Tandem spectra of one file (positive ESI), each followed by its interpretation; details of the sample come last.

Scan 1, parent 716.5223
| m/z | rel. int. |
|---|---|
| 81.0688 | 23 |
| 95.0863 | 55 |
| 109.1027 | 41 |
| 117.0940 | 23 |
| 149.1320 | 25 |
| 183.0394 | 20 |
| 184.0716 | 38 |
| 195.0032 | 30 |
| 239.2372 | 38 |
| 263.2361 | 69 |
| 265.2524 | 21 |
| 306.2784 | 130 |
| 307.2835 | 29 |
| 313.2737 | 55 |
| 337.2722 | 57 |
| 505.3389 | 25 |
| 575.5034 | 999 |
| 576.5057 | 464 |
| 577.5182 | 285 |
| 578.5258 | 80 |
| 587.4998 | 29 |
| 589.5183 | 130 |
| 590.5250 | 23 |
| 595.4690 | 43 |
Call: PE 34:2, C39H74NO8P, [M+H]+; phosphatidylethanolamine by its class-specific fragments. RT 9.7 min.
Peaks: 595.4690: C32H68O7P+ (loss of C7H7NO) | 589.5183: C38H69O4+ (loss of CH6NO4P) | 577.5182: C37H69O4+ (loss of C2H6NO4P) | 575.5034: C37H67O4+ (loss of C2H8NO4P) | 337.2722: C21H37O3+ | 313.2737: C19H37O3+ | 306.2784: C20H36NO+ | 263.2361: C18H31O+ | 95.0863: C7H11+

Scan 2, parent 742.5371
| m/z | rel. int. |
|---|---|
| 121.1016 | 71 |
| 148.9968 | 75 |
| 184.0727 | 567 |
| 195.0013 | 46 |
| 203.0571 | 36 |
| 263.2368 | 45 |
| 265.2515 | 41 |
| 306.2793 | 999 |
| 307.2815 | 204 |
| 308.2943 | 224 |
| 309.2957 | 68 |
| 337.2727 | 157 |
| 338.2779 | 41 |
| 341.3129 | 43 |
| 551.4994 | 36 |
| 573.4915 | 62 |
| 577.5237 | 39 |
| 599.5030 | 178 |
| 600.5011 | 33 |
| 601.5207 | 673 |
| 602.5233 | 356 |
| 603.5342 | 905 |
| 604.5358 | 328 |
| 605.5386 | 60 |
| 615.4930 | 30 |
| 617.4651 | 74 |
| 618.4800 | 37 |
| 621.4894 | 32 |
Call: The ion is C41H77NO8P+. Likely class: Glycerophospholipids. Confidence 0.99. RT 9.9 min.
Peaks: 603.5342: C39H71O4+ (loss of C2H6NO4P) | 599.5030: C39H67O4+ (loss of C2H10NO4P) | 337.2727: C21H37O3+ | 308.2943: C20H38NO+ | 306.2793: C20H36NO+ | 265.2515: C18H33O+ | 263.2368: C18H31O+ | 184.0727: C5H15NO4P+ | 121.1016: C9H13+

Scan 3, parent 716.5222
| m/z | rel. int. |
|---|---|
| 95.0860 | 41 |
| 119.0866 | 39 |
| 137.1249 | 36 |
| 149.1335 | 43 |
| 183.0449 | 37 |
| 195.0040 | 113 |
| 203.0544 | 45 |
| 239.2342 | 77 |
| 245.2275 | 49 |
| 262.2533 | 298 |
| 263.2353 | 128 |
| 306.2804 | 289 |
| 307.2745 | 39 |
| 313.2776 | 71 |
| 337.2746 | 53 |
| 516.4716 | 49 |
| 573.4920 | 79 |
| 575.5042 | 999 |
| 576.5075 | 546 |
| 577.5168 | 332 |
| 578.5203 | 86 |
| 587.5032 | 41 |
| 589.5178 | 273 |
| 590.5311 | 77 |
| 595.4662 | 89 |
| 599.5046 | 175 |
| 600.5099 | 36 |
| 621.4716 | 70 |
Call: PE 34:2, C39H74NO8P, [M+H]+; phosphatidylethanolamine by its class-specific fragments. Sum composition; the individual chains are not resolved. RT 10.0 min.
Peaks: 589.5178: C38H69O4+ (loss of CH6NO4P) | 587.5032: C38H67O4+ (loss of CH8NO4P) | 577.5168: C37H69O4+ (loss of C2H6NO4P) | 575.5042: C37H67O4+ (loss of C2H8NO4P) | 262.2533: C18H32N+ | 95.0860: C7H11+

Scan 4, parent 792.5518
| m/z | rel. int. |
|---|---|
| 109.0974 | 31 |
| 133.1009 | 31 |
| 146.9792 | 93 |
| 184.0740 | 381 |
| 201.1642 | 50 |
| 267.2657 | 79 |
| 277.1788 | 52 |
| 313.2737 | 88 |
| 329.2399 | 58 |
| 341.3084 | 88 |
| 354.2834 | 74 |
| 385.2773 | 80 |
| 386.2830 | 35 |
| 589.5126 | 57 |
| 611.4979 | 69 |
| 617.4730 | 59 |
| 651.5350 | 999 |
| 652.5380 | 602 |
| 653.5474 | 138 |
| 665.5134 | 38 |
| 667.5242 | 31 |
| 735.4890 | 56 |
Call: The ion is C45H79NO8P+. Confidence 1.00. RT 10.1 min.
Peaks: 653.5474: C43H73O4+ (loss of C2H6NO4P) | 651.5350: C43H71O4+ (loss of C2H8NO4P) | 611.4979: C33H72O7P+ (loss of C12H7NO) | 313.2737: C19H37O3+ | 277.1788: C17H25O3+ | 201.1642: C15H21+ | 184.0740: C5H15NO4P+

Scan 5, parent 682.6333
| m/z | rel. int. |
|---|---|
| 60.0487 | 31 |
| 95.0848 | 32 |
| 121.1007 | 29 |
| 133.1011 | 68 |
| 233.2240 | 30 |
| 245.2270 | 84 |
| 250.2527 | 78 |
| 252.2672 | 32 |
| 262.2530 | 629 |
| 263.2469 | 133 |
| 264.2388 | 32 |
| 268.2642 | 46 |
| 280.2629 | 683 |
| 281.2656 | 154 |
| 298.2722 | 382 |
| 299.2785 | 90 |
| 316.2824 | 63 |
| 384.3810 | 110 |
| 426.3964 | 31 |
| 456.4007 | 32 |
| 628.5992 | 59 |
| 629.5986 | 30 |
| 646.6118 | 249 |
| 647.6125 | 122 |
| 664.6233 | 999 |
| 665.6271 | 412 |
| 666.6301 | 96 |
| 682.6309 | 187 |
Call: Likely formula C42H83NO5 ([M+H]+, ion C42H84NO5+). Confidence 0.98. RT 10.1 min.
Peaks: 682.6309: precursor | 664.6233: C42H82NO4+ (loss of H2O) | 646.6118: C42H80NO3+ (loss of 2 H2O) | 280.2629: C18H34NO+ | 262.2530: C18H32N+ | 250.2527: C17H32N+ | 245.2270: C18H29+ | 133.1011: C10H13+

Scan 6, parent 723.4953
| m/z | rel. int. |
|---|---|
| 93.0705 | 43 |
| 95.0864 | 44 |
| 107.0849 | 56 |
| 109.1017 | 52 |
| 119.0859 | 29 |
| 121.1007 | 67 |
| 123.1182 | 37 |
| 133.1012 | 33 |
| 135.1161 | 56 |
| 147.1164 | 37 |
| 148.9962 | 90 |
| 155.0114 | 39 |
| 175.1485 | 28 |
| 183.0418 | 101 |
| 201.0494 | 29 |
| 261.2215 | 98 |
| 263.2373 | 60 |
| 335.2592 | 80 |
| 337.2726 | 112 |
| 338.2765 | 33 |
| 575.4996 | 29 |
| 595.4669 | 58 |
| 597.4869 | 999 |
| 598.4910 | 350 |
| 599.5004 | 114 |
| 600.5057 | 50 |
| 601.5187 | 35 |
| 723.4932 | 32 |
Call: Likely formula C41H71O8P ([M+H]+, ion C41H72O8P+). Confidence 0.99. RT 10.2 min.
Candidates for C41H71O8P [M+H]+, with the chance of each: 0.47 CCC=CCC=CCC=CCCCCCCCC(=O)OC(COC(=O)CCCCCCCC=CCC=CCCCCC)COP(=O)(O)OCC | 0.53 something else
Peaks: 723.4932: precursor | 599.5004: C39H67O4+ (loss of C2H5O4P) | 597.4869: C39H65O4+ (loss of C2H7O4P) | 337.2726: C21H37O3+ | 263.2373: C18H31O+ | 261.2215: C18H29O+ | 183.0418: C5H12O5P+ | 135.1161: C10H15+ | 121.1007: C9H13+ | 109.1017: C8H13+ | 107.0849: C8H11+ | 93.0705: C7H9+

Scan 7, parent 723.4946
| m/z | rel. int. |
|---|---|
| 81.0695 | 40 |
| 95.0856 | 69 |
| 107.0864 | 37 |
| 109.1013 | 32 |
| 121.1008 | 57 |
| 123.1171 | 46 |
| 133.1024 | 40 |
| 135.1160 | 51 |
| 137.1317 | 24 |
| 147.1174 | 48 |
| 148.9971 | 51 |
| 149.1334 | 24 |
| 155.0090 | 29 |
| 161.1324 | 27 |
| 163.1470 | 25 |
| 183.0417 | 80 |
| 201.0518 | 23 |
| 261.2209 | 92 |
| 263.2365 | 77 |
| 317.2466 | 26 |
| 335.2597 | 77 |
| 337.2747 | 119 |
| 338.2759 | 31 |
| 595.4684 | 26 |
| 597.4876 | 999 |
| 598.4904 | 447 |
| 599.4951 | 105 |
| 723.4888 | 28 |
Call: Likely formula C41H71O8P ([M+H]+, ion C41H72O8P+). Confidence 0.99. RT 10.3 min.
Candidates for C41H71O8P [M+H]+, with the chance of each: 0.47 CCC=CCC=CCC=CCCCCCCCC(=O)OC(COC(=O)CCCCCCCC=CCC=CCCCCC)COP(=O)(O)OCC | 0.53 something else
Peaks: 723.4888: precursor | 597.4876: C39H65O4+ (loss of C2H7O4P) | 263.2365: C18H31O+ | 261.2209: C18H29O+ | 183.0417: C5H12O5P+ | 147.1174: C11H15+ | 135.1160: C10H15+ | 123.1171: C9H15+ | 121.1008: C9H13+ | 95.0856: C7H11+

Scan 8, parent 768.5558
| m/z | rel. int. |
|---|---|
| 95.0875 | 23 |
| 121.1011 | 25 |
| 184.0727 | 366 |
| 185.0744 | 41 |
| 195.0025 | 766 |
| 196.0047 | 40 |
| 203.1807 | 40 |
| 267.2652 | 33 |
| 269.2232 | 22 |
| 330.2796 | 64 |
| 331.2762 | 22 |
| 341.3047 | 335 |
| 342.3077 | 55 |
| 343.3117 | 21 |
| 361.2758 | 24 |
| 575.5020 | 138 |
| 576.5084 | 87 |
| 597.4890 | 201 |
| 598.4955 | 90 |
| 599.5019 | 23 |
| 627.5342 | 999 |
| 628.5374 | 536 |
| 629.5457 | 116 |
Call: The ion is C43H79NO8P+. Confidence 0.97. RT 10.5 min.
Peaks: 627.5342: C41H71O4+ (loss of C2H8NO4P) | 575.5020: C37H67O4+ (loss of C6H12NO4P) | 341.3047: C21H41O3+ | 330.2796: C22H36NO+ | 184.0727: C5H15NO4P+

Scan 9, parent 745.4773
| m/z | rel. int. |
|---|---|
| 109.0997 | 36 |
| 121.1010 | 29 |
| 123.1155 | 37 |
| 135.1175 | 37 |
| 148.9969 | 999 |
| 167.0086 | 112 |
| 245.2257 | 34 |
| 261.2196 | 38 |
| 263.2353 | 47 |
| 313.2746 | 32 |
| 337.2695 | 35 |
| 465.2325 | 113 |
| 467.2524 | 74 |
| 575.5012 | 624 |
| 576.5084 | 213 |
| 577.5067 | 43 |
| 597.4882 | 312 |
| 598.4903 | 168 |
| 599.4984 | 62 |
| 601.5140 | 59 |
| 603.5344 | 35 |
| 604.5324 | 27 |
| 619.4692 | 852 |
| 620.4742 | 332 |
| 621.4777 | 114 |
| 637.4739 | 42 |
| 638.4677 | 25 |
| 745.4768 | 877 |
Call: Likely formula C41H71O8P ([M+Na]+, ion C41H71NaO8P+). Confidence 0.92. RT 10.8 min.
Candidates for C41H71O8P [M+Na]+, with the chance of each: 0.30 CCC=CCC=CCC=CCCCCCCCC(=O)OC(COC(=O)CCCCCCCC=CCC=CCCCCC)COP(=O)(O)OCC | 0.70 something else
Peaks: 745.4768: precursor | 599.4984: C37H68NaO4+ (loss of C4H3O4P) | 598.4903: C37H67NaO4+• | 597.4882: C39H65O4+ (loss of C2H6NaO4P) | 467.2524: C23H41NaO6P+ | 167.0086: C2H9NaO5P+ | 148.9969: C2H7NaO4P+

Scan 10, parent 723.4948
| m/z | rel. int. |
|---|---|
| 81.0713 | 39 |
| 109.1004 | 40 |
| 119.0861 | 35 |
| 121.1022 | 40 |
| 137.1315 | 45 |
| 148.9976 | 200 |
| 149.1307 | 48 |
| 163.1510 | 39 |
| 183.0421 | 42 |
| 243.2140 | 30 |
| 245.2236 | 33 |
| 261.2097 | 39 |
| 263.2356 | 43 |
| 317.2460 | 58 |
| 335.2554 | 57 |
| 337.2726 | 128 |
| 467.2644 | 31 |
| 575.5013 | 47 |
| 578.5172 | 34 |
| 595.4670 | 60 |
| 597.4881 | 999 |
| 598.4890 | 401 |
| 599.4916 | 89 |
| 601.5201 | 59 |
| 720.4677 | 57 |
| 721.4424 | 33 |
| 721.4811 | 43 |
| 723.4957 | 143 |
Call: Likely formula C41H71O8P ([M+H]+, ion C41H72O8P+). Confidence 0.95. RT 11.3 min.
Candidates for C41H71O8P [M+H]+, with the chance of each: 0.47 CCC=CCC=CCC=CCCCCCCCC(=O)OC(COC(=O)CCCCCCCC=CCC=CCCCCC)COP(=O)(O)OCC | 0.53 something else
Peaks: 723.4957: precursor | 601.5201: C39H69O4+ (loss of C2H3O4P) | 597.4881: C39H65O4+ (loss of C2H7O4P) | 575.5013: C37H67O4+ (loss of C4H5O4P) | 337.2726: C21H37O3+ | 317.2460: C21H33O2+ | 263.2356: C18H31O+ | 183.0421: C5H12O5P+ | 137.1315: C10H17+ | 109.1004: C8H13+

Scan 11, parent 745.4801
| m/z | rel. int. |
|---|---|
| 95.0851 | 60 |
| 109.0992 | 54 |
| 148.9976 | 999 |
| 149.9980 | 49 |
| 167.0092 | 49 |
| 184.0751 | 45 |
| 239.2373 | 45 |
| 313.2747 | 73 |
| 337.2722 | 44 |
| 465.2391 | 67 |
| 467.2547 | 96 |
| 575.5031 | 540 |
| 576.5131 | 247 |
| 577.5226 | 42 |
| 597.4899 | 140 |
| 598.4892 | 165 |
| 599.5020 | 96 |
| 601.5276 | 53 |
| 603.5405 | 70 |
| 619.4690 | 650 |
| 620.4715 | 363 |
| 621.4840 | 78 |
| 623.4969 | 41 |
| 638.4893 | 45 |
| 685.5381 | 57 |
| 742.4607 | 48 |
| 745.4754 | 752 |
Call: Likely formula C41H71O8P ([M+Na]+, ion C41H71NaO8P+). Another ion of the same compound would help confirm this. Confidence 0.91. RT 11.4 min.
Peaks: 745.4754: precursor | 621.4840: C39H66NaO4+ (loss of C2H5O4P) | 575.5031: C37H67O4+ (loss of C4H4NaO4P) | 467.2547: C25H40O6P+ | 465.2391: C25H38O6P+ | 337.2722: C21H37O3+ | 239.2373: C16H31O+ | 148.9976: C2H7NaO4P+ | 95.0851: C7H11+

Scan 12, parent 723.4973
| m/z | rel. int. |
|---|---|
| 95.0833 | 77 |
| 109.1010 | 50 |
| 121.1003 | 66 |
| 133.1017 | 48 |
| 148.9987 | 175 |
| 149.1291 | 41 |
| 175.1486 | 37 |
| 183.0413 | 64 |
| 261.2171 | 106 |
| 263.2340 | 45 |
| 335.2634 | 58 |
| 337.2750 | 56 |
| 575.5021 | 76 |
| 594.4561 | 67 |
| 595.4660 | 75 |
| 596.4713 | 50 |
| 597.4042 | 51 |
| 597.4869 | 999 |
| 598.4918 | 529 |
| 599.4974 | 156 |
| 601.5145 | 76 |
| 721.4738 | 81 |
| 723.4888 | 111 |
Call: Likely formula C41H71O8P ([M+H]+, ion C41H72O8P+). Confidence 0.96. RT 11.4 min.
Candidates for C41H71O8P [M+H]+, with the chance of each: 0.47 CCC=CCC=CCC=CCCCCCCCC(=O)OC(COC(=O)CCCCCCCC=CCC=CCCCCC)COP(=O)(O)OCC | 0.53 something else
Peaks: 723.4888: precursor | 597.4869: C39H65O4+ (loss of C2H7O4P) | 575.5021: C37H67O4+ (loss of C4H5O4P) | 183.0413: C5H12O5P+ | 148.9987: C4H6O4P+ | 133.1017: C10H13+ | 121.1003: C9H13+ | 109.1010: C8H13+

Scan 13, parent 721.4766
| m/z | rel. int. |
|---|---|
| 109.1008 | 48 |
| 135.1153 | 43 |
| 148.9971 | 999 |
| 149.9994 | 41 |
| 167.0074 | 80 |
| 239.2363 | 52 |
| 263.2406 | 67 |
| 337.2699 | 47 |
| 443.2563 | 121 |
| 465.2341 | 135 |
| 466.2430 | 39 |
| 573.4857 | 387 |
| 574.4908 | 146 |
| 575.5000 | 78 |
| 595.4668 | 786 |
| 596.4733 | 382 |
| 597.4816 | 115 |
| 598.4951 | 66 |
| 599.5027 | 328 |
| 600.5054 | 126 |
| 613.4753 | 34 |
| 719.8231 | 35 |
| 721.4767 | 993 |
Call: Likely formula C39H71O8P ([M+Na]+, ion C39H71NaO8P+). Confidence 0.98. RT 12.3 min.
Candidates for C39H71O8P [M+Na]+, with the chance of each: 0.30 CCC=CCC=CCC=CCCCCCCCC(=O)OC(COC(=O)CCCCCCCCCCCCCCC)COP(=O)(O)OCC | 0.06 CCC=CCC=CCC=CCCCCCCCC(=O)OCC(COP(=O)(O)OCC)OC(=O)CCCCCCCCCCCCCCC (in silico) | 0.05 CCCCC=CCCCCCCCC(=O)OCC(COP(=O)(O)OCC)OC(=O)CCCCCCCCCC=CCC=CCCCCC | 0.59 something else
Peaks: 721.4767: precursor | 575.5000: C35H68NaO4+ (loss of C4H3O4P) | 443.2563: C23H40O6P+ | 337.2699: C19H38NaO3+ | 239.2363: C16H31O+ | 167.0074: C2H9NaO5P+ | 148.9971: C2H7NaO4P+ | 109.1008: C8H13+

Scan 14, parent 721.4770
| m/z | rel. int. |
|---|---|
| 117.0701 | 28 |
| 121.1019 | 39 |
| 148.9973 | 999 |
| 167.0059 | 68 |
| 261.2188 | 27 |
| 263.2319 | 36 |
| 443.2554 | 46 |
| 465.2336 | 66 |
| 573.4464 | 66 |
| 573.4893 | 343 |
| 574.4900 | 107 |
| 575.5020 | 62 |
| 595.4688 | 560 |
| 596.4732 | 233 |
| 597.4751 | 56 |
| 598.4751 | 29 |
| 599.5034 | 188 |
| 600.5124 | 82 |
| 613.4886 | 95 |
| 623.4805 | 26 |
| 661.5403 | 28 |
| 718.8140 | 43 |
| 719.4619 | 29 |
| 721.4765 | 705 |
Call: Likely formula C39H71O8P ([M+Na]+, ion C39H71NaO8P+). Likely class: Glycerophospholipids. Confidence 0.97. RT 12.4 min.
Candidates for C39H71O8P [M+Na]+, with the chance of each: 0.30 CCC=CCC=CCC=CCCCCCCCC(=O)OC(COC(=O)CCCCCCCCCCCCCCC)COP(=O)(O)OCC | 0.06 CCC=CCC=CCC=CCCCCCCCC(=O)OCC(COP(=O)(O)OCC)OC(=O)CCCCCCCCCCCCCCC (in silico) | 0.05 CCCCC=CCCCCCCCC(=O)OCC(COP(=O)(O)OCC)OC(=O)CCCCCCCCCC=CCC=CCCCCC | 0.59 something else
Peaks: 721.4765: precursor | 573.4464: C34H62NaO5+ (loss of C5H9O3P) | 443.2554: C23H40O6P+ | 148.9973: C2H7NaO4P+

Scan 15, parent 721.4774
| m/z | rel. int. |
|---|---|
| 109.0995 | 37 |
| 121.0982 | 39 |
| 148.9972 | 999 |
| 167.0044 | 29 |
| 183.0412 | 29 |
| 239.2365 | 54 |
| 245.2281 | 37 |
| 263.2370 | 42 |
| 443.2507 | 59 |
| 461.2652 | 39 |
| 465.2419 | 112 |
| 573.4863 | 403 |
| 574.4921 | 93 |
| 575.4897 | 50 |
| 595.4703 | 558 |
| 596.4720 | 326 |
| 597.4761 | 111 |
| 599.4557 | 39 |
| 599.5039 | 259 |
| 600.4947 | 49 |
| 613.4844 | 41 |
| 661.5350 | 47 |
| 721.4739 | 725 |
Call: Likely formula C39H71O8P ([M+Na]+, ion C39H71NaO8P+). Confidence 0.98. RT 12.4 min.
Candidates for C39H71O8P [M+Na]+, with the chance of each: 0.30 CCC=CCC=CCC=CCCCCCCCC(=O)OC(COC(=O)CCCCCCCCCCCCCCC)COP(=O)(O)OCC | 0.06 CCC=CCC=CCC=CCCCCCCCC(=O)OCC(COP(=O)(O)OCC)OC(=O)CCCCCCCCCCCCCCC (in silico) | 0.05 CCCCC=CCCCCCCCC(=O)OCC(COP(=O)(O)OCC)OC(=O)CCCCCCCCCC=CCC=CCCCCC | 0.59 something else
Peaks: 721.4739: precursor | 263.2370: C18H31O+ | 239.2365: C16H31O+ | 148.9972: C2H7NaO4P+

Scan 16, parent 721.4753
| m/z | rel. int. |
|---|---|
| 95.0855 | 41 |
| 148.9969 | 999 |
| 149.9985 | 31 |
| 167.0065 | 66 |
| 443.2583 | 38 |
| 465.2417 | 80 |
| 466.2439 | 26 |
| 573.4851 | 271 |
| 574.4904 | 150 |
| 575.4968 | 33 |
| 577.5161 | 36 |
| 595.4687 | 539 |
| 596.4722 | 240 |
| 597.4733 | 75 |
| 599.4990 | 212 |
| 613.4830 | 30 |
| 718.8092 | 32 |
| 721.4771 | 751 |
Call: Likely formula C39H71O8P ([M+Na]+, ion C39H71NaO8P+). Confidence 0.99. RT 12.9 min.
Candidates for C39H71O8P [M+Na]+, with the chance of each: 0.30 CCC=CCC=CCC=CCCCCCCCC(=O)OC(COC(=O)CCCCCCCCCCCCCCC)COP(=O)(O)OCC | 0.06 CCC=CCC=CCC=CCCCCCCCC(=O)OCC(COP(=O)(O)OCC)OC(=O)CCCCCCCCCCCCCCC (in silico) | 0.05 CCCCC=CCCCCCCCC(=O)OCC(COP(=O)(O)OCC)OC(=O)CCCCCCCCCC=CCC=CCCCCC | 0.59 something else
Peaks: 721.4771: precursor | 599.4990: C37H68NaO4+ (loss of C2H3O4P) | 148.9969: C2H7NaO4P+ | 95.0855: C7H11+

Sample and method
Source given for the study: food metagenome
MS platform: maXis
Preparation in this study: Standard ethanol extraction; C18 reversed-phase UHPLC; Bruker maXis Impact Q-TOF, positive polarity LC-MS/MS.
Method: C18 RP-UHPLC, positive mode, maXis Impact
Material: green grape
Extract: ethanol
Treatment: raw
Dataset: GFOP - Food - Plate12 fruit vegetable
Tags: Global FoodOmics, food, fruit, vegetable, GFOP, metabolome
